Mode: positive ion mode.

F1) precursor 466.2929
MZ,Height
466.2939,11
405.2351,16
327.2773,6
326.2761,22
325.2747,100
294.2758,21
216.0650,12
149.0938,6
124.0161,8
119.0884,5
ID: [M+H]+ of LPE 17:1, C22H44NO7P (rule-based lipid annotation). Observed at 254 s.
Peak assignments: 124.0161 C2H7NO3P+; 325.2747 C20H37O3+; 466.2939 C22H45NO7P+ (precursor)

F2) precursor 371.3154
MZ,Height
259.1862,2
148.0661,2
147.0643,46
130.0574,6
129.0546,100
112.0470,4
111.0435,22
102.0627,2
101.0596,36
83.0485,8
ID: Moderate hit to Di(2-ethylhexyl) adipate, CCCCC(CC)COC(=O)CCCCC(=O)OCC(CC)CCCC; C22H42O4 as [M+H]+. The formula is firmer than the structure. Belongs to Lipids and lipid-like molecules > Fatty Acyls. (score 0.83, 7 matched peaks). Observed at 434 s.
Peak assignments: 83.0485 C5H7O+; 101.0596 C5H9O2+; 111.0435 C6H7O2+; 129.0546 C6H9O3+; 147.0643 C6H11O4+

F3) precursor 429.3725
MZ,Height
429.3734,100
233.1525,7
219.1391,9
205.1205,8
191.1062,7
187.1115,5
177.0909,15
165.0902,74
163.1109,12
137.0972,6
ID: Ion formula C29H49O2+; adduct and structure open. Class: Prenol lipids. Observed at 493 s.
Peak assignments: 163.1109 C11H15O+; 165.0902 C10H13O2+; 177.0909 C11H13O2+; 187.1115 C13H15O+; 191.1062 C12H15O2+; 205.1205 C13H17O2+; 233.1525 C15H21O2+; 429.3734 C29H49O2+ (precursor)

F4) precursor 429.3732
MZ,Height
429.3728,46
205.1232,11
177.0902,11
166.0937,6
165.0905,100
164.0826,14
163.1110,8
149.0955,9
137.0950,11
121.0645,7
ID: Ion formula C29H49O2+; adduct and structure open. Class: Prenol lipids. Observed at 545 s.
Peak assignments: 121.0645 C8H9O+; 137.0950 C9H13O+; 149.0955 C10H13O+; 163.1110 C11H15O+; 164.0826 C10H12O2+•; 165.0905 C10H13O2+; 177.0902 C11H13O2+; 429.3728 C29H49O2+ (precursor)

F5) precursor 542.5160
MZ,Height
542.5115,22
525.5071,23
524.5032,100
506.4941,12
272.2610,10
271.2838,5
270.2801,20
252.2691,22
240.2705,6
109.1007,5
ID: C33H68NO4+; most likely C33H67NO4 as [M+H]+. No structure assigned. Class: Sphingolipids. Observed at 498 s.
Peak assignments: 109.1007 C8H13+; 252.2691 C17H34N+; 506.4941 C33H64NO2+; 524.5032 C33H66NO3+; 542.5115 C33H68NO4+ (precursor)

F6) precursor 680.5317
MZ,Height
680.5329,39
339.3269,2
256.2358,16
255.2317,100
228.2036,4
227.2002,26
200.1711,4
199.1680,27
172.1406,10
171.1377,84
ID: C36H74NO10+; most likely C36H70O10 as [M+NH4]+. No structure assigned. Observed at 428 s.
Peak assignments: 171.1377 C10H19O2+; 199.1680 C12H23O2+; 227.2002 C14H27O2+; 255.2317 C16H31O2+; 680.5329 C36H74NO10+ (precursor)
Candidates for C36H70O10 [M+NH4]+, with the chance of each: CCCCCCCCCCCCCC(=O)OCCOCCOCCOCCOCCOCCOCCOC(=O)CCCCCCC (in silico): 0.20; not listed: 0.80

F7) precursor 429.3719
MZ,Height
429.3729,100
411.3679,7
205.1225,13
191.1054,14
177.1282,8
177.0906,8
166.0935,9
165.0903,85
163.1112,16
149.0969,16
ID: Ion formula C29H49O2+; adduct and structure open. Class: Prenol lipids. Observed at 492 s.
Peak assignments: 163.1112 C11H15O+; 165.0903 C10H13O2+; 177.0906 C11H13O2+; 191.1054 C12H15O2+; 205.1225 C13H17O2+; 429.3729 C29H49O2+ (precursor)
Candidates for C29H48O2 [M+H]+, with the chance of each: C=C(C)CCCC(C)CCCC(C)CCCC1(C)CCc2c(C)c(O)c(C)c(C)c2O1: 0.30; C=C(C)C(CCC(C)CCCC(C)C)CCC1(C)CCc2c(C)c(O)c(C)c(C)c2O1: 0.03; not listed: 0.67

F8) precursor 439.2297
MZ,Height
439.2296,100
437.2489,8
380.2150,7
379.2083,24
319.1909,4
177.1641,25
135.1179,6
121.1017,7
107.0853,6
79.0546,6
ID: C21H36NaO8+; most likely C21H36O8 as [M+Na]+. No structure assigned. Observed at 250 s.
Peak assignments: 79.0546 C6H7+; 107.0853 C8H11+; 121.1017 C9H13+; 177.1641 C13H21+; 319.1909 C19H27O4+; 379.2083 C19H32NaO6+; 439.2296 C21H36NaO8+ (precursor)

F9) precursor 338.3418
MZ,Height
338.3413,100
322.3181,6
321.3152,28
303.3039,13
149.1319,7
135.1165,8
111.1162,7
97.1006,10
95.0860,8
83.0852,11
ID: Lipid FA 22:1 amide (C22H43NO, [M+H]+), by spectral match. Double-bond position and branching are not determined. Observed at 444 s.
Peak assignments: 83.0852 C6H11+; 95.0860 C7H11+; 97.1006 C7H13+; 111.1162 C8H15+; 135.1165 C10H15+; 149.1319 C11H17+; 303.3039 C22H39+; 321.3152 C22H41O+; 338.3413 C22H44NO+ (precursor)

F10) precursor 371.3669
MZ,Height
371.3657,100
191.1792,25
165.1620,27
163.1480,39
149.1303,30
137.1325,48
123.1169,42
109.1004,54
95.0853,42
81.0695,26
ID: Ion formula C27H47+; adduct and structure open. Class: Steroids and steroid derivatives. Observed at 565 s.
Peak assignments: 81.0695 C6H9+; 95.0853 C7H11+; 109.1004 C8H13+; 123.1169 C9H15+; 137.1325 C10H17+; 163.1480 C12H19+; 165.1620 C12H21+; 191.1792 C14H23+; 371.3657 C27H47+ (precursor)

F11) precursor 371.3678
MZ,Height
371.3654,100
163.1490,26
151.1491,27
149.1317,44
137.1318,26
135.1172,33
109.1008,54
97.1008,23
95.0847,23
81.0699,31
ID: Ion formula C27H47+; adduct and structure open. Observed at 565 s.
Peak assignments: 81.0699 C6H9+; 95.0847 C7H11+; 97.1008 C7H13+; 109.1008 C8H13+; 135.1172 C10H15+; 137.1318 C10H17+; 149.1317 C11H17+; 371.3654 C27H47+ (precursor)

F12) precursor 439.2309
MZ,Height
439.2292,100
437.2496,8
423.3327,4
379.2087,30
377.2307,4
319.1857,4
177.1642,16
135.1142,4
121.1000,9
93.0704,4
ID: C21H36NaO8+; most likely C21H36O8 as [M+Na]+. No structure assigned. Class: Carboxylic acids and derivatives. Observed at 249 s.
Peak assignments: 93.0704 C7H9+; 121.1000 C9H13+; 177.1642 C13H21+; 319.1857 C17H28NaO4+; 377.2307 C20H34NaO5+; 379.2087 C19H32NaO6+; 439.2292 C21H36NaO8+ (precursor)

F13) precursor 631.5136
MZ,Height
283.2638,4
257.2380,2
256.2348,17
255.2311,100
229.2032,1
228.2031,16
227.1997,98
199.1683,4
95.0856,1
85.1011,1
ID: Unknown. Observed at 504 s.

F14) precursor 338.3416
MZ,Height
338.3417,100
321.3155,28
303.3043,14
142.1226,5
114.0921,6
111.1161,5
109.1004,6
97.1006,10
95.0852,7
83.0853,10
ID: FA 22:1 amide, C22H43NO, [M+H]+ (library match). Double-bond position and branching are not determined. (fatty acid amide). Observed at 445 s.
Peak assignments: 83.0853 C6H11+; 95.0852 C7H11+; 97.1006 C7H13+; 109.1004 C8H13+; 111.1161 C8H15+; 142.1226 C8H16NO+; 303.3043 C22H39+; 321.3155 C22H41O+; 338.3417 C22H44NO+ (precursor)

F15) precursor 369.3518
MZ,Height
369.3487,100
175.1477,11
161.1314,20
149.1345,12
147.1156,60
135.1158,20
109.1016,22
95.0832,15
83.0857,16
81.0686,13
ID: Ion formula C27H45+; adduct and structure open. Class: Steroids and steroid derivatives. Observed at 318 s.
Peak assignments: 81.0686 C6H9+; 83.0857 C6H11+; 109.1016 C8H13+; 135.1158 C10H15+; 147.1156 C11H15+; 161.1314 C12H17+; 175.1477 C13H19+; 369.3487 C27H45+ (precursor)
Candidates, with the chance of each: CC(C)CCCC(C)C1CCC2C3C=CC4=CCCCC4(C)C3CCC12C as [M+H]+: 0.07; Cholesta-3,5-diene, CC(C)CCCC(C)C1CCC2C3CC=C4C=CCCC4(C)C3CCC12C as [M+H]+: 0.04; CC(C)CCCC(C)C1CCC2C3CC(O)C4=CCCCC4(C)C3CCC12C as [M+H-H2O]+: 0.03; not listed: 0.86

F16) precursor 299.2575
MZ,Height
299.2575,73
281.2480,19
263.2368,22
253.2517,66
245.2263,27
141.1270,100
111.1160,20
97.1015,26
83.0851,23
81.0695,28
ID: Ion formula C18H35O3+; adduct and structure open. Observed at 315 s.
Peak assignments: 81.0695 C6H9+; 83.0851 C6H11+; 97.1015 C7H13+; 111.1160 C8H15+; 141.1270 C9H17O+; 245.2263 C18H29+; 253.2517 C17H33O+; 263.2368 C18H31O+; 281.2480 C18H33O2+; 299.2575 C18H35O3+ (precursor)

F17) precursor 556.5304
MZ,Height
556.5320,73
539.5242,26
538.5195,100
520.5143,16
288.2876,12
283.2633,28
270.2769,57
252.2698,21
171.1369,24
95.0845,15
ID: C34H70NO4+; most likely C34H69NO4 as [M+H]+. No structure assigned. Class: Sphingolipids. Observed at 489 s.
Peak assignments: 95.0845 C7H11+; 171.1369 C10H19O2+; 270.2769 C17H36NO+; 283.2633 C18H35O2+; 288.2876 C17H38NO2+; 538.5195 C34H68NO3+; 556.5320 C34H70NO4+ (precursor)

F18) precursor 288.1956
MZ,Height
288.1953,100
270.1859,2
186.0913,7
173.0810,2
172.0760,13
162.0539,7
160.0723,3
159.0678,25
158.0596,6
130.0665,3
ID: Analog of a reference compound (CCCCCCCCCc1c(C)c(O)c2ccccc2[n+]1[O-]); mass difference -14.0157, -CH2. 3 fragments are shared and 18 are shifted. Likely C18H25NO2, observed as [M+H]+. The scaffold is a hypothesis. Observed at 252 s.
Peak assignments: 158.0596 C10H8NO+; 159.0678 C10H9NO+•; 162.0539 C9H8NO2+; 172.0760 C11H10NO+; 186.0913 C12H12NO+; 270.1859 C18H24NO+; 288.1953 C18H26NO2+ (precursor)

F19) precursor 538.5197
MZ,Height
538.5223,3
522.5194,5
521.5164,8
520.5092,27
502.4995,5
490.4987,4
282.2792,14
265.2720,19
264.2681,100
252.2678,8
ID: Level 3: Cer 18:1;O2/16:0 | C34H67NO3 | [M+H]+. Double-bond positions are not determined. Observed at 533 s.
Peak assignments: 252.2678 C17H34N+; 264.2681 C18H34N+; 282.2792 C18H36NO+; 502.4995 C34H64NO+; 520.5092 C34H66NO2+; 538.5223 C34H68NO3+ (precursor)

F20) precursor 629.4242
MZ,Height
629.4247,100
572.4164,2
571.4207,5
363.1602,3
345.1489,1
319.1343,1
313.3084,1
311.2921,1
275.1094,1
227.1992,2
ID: C32H62NaO10+; most likely C32H62O10 as [M+Na]+. No structure assigned. Class: Carboxylic acids and derivatives. Observed at 389 s.
Peak assignments: 227.1992 C14H27O2+; 275.1094 C10H20NaO7+; 311.2921 C20H39O2+; 313.3084 C20H41O2+; 319.1343 C12H24NaO8+; 363.1602 C14H28NaO9+; 571.4207 C32H59O8+; 629.4247 C32H62NaO10+ (precursor)
Candidates for C32H62O10 [M+Na]+, with the chance of each: CCCCCCCCCCCCCCCCCC(=O)OCCOCCOCCOCCOCCOCCOCC(=O)O: 0.51; not listed: 0.49

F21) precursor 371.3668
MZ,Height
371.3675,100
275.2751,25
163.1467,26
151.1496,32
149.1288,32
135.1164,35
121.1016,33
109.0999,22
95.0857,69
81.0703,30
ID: Ion formula C27H47+; adduct and structure open. Observed at 564 s.
Peak assignments: 81.0703 C6H9+; 95.0857 C7H11+; 109.0999 C8H13+; 121.1016 C9H13+; 135.1164 C10H15+; 163.1467 C12H19+; 371.3675 C27H47+ (precursor)

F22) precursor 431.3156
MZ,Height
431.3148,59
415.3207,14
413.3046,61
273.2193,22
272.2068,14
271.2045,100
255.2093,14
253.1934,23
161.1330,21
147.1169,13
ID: Ion formula C27H43O4+; adduct and structure open. Class: Steroids and steroid derivatives. Observed at 289 s.
Peak assignments: 147.1169 C11H15+; 161.1330 C12H17+; 253.1934 C19H25+; 255.2093 C19H27+; 271.2045 C19H27O+; 273.2193 C19H29O+; 413.3046 C27H41O3+; 431.3148 C27H43O4+ (precursor)

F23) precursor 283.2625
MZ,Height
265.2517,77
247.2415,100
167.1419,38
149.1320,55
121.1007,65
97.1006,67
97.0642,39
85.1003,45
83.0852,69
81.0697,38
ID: Ion formula C18H35O2+; adduct and structure open. Observed at 302 s.
Peak assignments: 81.0697 C6H9+; 83.0852 C6H11+; 85.1003 C6H13+; 97.0642 C6H9O+; 97.1006 C7H13+; 121.1007 C9H13+; 149.1320 C11H17+; 167.1419 C11H19O+; 247.2415 C18H31+; 265.2517 C18H33O+

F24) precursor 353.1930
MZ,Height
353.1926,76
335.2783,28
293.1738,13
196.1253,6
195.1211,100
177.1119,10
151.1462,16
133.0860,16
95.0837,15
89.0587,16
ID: C17H30NaO6+; most likely C17H30O6 as [M+Na]+. No structure assigned. Observed at 248 s.
Peak assignments: 89.0587 C4H9O2+; 133.0860 C6H13O3+; 177.1119 C8H17O4+; 195.1211 C8H19O5+; 293.1738 C17H25O4+; 353.1926 C17H30NaO6+ (precursor)
Candidates for C17H30O6 [M+Na]+, with the chance of each: CCCCCCCCC(OC(C)=O)C(COC(C)=O)OC(C)=O (in silico): 0.05; 2,2-bis(acetyloxymethyl)nonyl acetate, CCCCCCCC(COC(C)=O)(COC(C)=O)COC(C)=O: 0.05; not listed: 0.90

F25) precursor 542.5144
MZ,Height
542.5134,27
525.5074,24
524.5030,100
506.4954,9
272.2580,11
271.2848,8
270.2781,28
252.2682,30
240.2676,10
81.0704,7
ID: C33H68NO4+; most likely C33H67NO4 as [M+H]+. No structure assigned. Class: Sphingolipids. Observed at 500 s.
Peak assignments: 81.0704 C6H9+; 240.2676 C16H34N+; 252.2682 C17H34N+; 270.2781 C17H36NO+; 272.2580 C16H34NO2+; 524.5030 C33H66NO3+; 542.5134 C33H68NO4+ (precursor)

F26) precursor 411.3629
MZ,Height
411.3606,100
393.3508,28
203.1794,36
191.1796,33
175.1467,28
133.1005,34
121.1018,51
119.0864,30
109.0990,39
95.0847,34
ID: Ion formula C29H47O+; adduct and structure open. Observed at 382 s.
Peak assignments: 95.0847 C7H11+; 121.1018 C9H13+; 133.1005 C10H13+; 175.1467 C13H19+; 191.1796 C14H23+; 203.1794 C15H23+; 393.3508 C29H45+; 411.3606 C29H47O+ (precursor)

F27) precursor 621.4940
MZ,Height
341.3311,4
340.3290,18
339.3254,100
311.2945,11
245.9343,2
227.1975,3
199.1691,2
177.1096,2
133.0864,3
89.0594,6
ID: C34H69O9+; most likely C34H68O9 as [M+H]+. No structure assigned. Observed at 430 s.
Peak assignments: 311.2945 C20H39O2+; 339.3254 C22H43O2+
Candidates for C34H68O9 [M+H]+, with the chance of each: CCCCCCCCCCCCCCCCCCCC(=O)OCCOCCOCCOCCOCCOCCOCCO (in silico): 0.20; not listed: 0.80

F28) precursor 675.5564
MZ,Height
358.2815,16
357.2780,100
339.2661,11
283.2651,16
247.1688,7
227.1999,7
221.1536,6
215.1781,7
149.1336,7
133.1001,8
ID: Ion formula C42H75O6+; adduct and structure open. Observed at 460 s.
Peak assignments: 133.1001 C10H13+; 215.1781 C16H23+; 221.1536 C14H21O2+; 227.1999 C14H27O2+; 247.1688 C16H23O2+; 339.2661 C24H35O+; 357.2780 C24H37O2+

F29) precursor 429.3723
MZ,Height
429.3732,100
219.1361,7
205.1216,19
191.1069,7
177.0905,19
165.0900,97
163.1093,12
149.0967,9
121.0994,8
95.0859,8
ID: Ion formula C29H49O2+; adduct and structure open. Class: Prenol lipids. Observed at 494 s.
Peak assignments: 95.0859 C7H11+; 165.0900 C10H13O2+; 177.0905 C11H13O2+; 191.1069 C12H15O2+; 205.1216 C13H17O2+; 219.1361 C14H19O2+; 429.3732 C29H49O2+ (precursor)
Candidates, with the chance of each: Cc1c(C)c2c(c(C)c1O)C=CC(C)(CCCC(C)CCCC(C)CCCC(C)C)O2 as [M+H]+: 0.12; Tocopherylquinone, CC1=C(C)C(=O)C(CCC(C)(O)CCCC(C)CCCC(C)CCCC(C)C)=C(C)C1=O as [M+H-H2O]+: 0.09; Cc1c(C)c2c(c(C)c1O)CCC(C)(CCCC(C)CCCC(C)CCCC(C)(C)O)O2 as [M+H-H2O]+: 0.04; 13-hydroxy-alpha-tocopherol, Cc1c(C)c2c(c(C)c1O)CCC(C)(CCCC(C)CCCC(C)CCCC(C)CO)O2 as [M+H-H2O]+: 0.03; not listed: 0.72

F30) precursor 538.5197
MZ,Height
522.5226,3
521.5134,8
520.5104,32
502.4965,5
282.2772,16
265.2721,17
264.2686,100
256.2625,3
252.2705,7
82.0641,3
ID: Cer 18:1;O2/16:0, C34H67NO3, [M+H]+; ceramide by its class-specific fragments. Double-bond positions are not determined. Observed at 532 s.
Peak assignments: 264.2686 C18H34N+; 282.2772 C18H36NO+; 502.4965 C34H64NO+; 520.5104 C34H66NO2+

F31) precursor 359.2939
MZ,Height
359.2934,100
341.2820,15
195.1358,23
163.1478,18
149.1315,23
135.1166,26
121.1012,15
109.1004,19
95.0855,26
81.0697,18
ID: Ion formula C24H39O2+; adduct and structure open. Class: Steroids and steroid derivatives. Observed at 293 s.
Peak assignments: 81.0697 C6H9+; 95.0855 C7H11+; 109.1004 C8H13+; 121.1012 C9H13+; 135.1166 C10H15+; 149.1315 C11H17+; 163.1478 C12H19+; 341.2820 C24H37O+; 359.2934 C24H39O2+ (precursor)

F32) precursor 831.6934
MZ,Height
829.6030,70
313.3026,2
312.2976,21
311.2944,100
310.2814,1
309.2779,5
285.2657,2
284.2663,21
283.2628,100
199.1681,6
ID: No confident match or formula. Observed at 477 s.

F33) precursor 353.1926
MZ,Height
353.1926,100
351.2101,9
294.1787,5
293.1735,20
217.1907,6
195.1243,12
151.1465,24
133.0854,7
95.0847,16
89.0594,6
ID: C17H30NaO6+; most likely C17H30O6 as [M+Na]+. No structure assigned. Observed at 247 s.
Peak assignments: 89.0594 C4H9O2+; 95.0847 C7H11+; 133.0854 C6H13O3+; 151.1465 C11H19+; 293.1735 C17H25O4+; 353.1926 C17H30NaO6+ (precursor)
Candidates for C17H30O6 [M+Na]+, with the chance of each: CCCCCCCCC(OC(C)=O)C(COC(C)=O)OC(C)=O (in silico): 0.05; 2,2-bis(acetyloxymethyl)nonyl acetate, CCCCCCCC(COC(C)=O)(COC(C)=O)COC(C)=O: 0.05; not listed: 0.90

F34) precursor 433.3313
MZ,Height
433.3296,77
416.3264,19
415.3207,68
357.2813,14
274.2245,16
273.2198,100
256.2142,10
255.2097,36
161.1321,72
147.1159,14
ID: Ion formula C27H45O4+; adduct and structure open. Observed at 287 s.
Peak assignments: 147.1159 C11H15+; 161.1321 C12H17+; 255.2097 C19H27+; 273.2198 C19H29O+; 415.3207 C27H43O3+; 433.3296 C27H45O4+ (precursor)

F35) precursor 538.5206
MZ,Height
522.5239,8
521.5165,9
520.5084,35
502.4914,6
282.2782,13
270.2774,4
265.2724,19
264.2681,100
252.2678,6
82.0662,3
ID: Cer 18:1;O2/16:0, C34H67NO3, [M+H]+; ceramide by its class-specific fragments. Observed at 534 s.
Peak assignments: 252.2678 C17H34N+; 264.2681 C18H34N+; 282.2782 C18H36NO+; 520.5084 C34H66NO2+

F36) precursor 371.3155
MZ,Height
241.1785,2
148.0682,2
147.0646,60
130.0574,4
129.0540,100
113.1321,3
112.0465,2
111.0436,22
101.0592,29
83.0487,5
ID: Di(2-ethylhexyl) adipate, C22H42O4, [M+H]+, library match (level 2). SMILES CCCCC(CC)COC(=O)CCCCC(=O)OCC(CC)CCCC Isomers are not excluded. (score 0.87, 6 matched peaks). Observed at 436 s.
Peak assignments: 101.0592 C5H9O2+; 111.0436 C6H7O2+; 129.0540 C6H9O3+; 147.0646 C6H11O4+; 241.1785 C14H25O3+ from *C(=O)CCCCC(=O)OCC(CC)CCCC

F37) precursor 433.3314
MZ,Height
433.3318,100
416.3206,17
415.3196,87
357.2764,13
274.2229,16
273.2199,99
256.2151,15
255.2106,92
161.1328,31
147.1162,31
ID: Ion formula C27H45O4+; adduct and structure open. Observed at 284 s.
Peak assignments: 147.1162 C11H15+; 161.1328 C12H17+; 255.2106 C19H27+; 273.2199 C19H29O+; 357.2764 C24H37O2+; 415.3196 C27H43O3+; 433.3318 C27H45O4+ (precursor)

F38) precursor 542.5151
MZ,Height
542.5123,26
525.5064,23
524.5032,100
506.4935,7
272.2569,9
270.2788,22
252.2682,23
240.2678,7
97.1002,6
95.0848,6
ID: C33H68NO4+; most likely C33H67NO4 as [M+H]+. No structure assigned. Class: Sphingolipids. Observed at 501 s.
Peak assignments: 95.0848 C7H11+; 97.1002 C7H13+; 240.2678 C16H34N+; 252.2682 C17H34N+; 270.2788 C17H36NO+; 272.2569 C16H34NO2+; 506.4935 C33H64NO2+; 524.5032 C33H66NO3+; 542.5123 C33H68NO4+ (precursor)

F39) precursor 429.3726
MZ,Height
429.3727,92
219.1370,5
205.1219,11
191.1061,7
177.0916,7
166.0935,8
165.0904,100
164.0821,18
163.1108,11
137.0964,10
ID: C29H49O2+; most likely C29H48O2 as [M+H]+. No structure assigned. Class: Prenol lipids. Observed at 546 s.
Peak assignments: 137.0964 C9H13O+; 163.1108 C11H15O+; 164.0821 C10H12O2+•; 165.0904 C10H13O2+; 191.1061 C12H15O2+; 205.1219 C13H17O2+; 219.1370 C14H19O2+; 429.3727 C29H49O2+ (precursor)
Candidates for C29H48O2 [M+H]+, with the chance of each: C=C(C)CCCC(C)CCCC(C)CCCC1(C)CCc2c(C)c(O)c(C)c(C)c2O1: 0.30; C=C(C)C(CCC(C)CCCC(C)C)CCC1(C)CCc2c(C)c(O)c(C)c(C)c2O1: 0.03; not listed: 0.67

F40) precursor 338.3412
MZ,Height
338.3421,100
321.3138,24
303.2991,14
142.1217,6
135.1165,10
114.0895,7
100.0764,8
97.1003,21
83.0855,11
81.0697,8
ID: C22H44NO+; most likely C22H43NO as [M+H]+. No structure assigned. Class: Fatty Acyls. Observed at 444 s.
Peak assignments: 81.0697 C6H9+; 83.0855 C6H11+; 97.1003 C7H13+; 100.0764 C5H10NO+; 135.1165 C10H15+; 142.1217 C8H16NO+; 321.3138 C22H41O+; 338.3421 C22H44NO+ (precursor)

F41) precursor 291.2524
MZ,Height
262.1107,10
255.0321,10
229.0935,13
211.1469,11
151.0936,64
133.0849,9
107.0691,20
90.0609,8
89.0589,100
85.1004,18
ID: C16H35O4+; most likely C16H34O4 as [M+H]+. No structure assigned. Class: Organooxygen compounds. Observed at 256 s.
Peak assignments: 85.1004 C6H13+; 107.0691 C4H11O3+
Candidates for C16H34O4 [M+H]+, with the chance of each: 2-[2-(2-decoxyethoxy)ethoxy]ethanol, CCCCCCCCCCOCCOCCOCCO: 0.30; 2-[2-[2-(8-methylnonoxy)ethoxy]ethoxy]ethanol, CC(C)CCCCCCCOCCOCCOCCO: 0.16; 2-[2-[2-(7-methylnonoxy)ethoxy]ethoxy]ethanol, CCC(C)CCCCCCOCCOCCOCCO: 0.06; 2-[2-[2-(3-methylnonoxy)ethoxy]ethoxy]ethanol, CCCCCCC(C)CCOCCOCCOCCO: 0.06; not listed: 0.42

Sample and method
Organism: Homo sapiens
Acquired on: maXis
Study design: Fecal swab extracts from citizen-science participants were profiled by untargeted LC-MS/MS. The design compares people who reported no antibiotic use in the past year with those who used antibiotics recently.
Method: RP C18 LC-MS/MS positive, maXis qTOF
Extract: 90% ethanol
Material: feces (swab extract)
Title: AMG 500 antibiotics 09222016
Tags: Fecal, American Gut, antibiotic
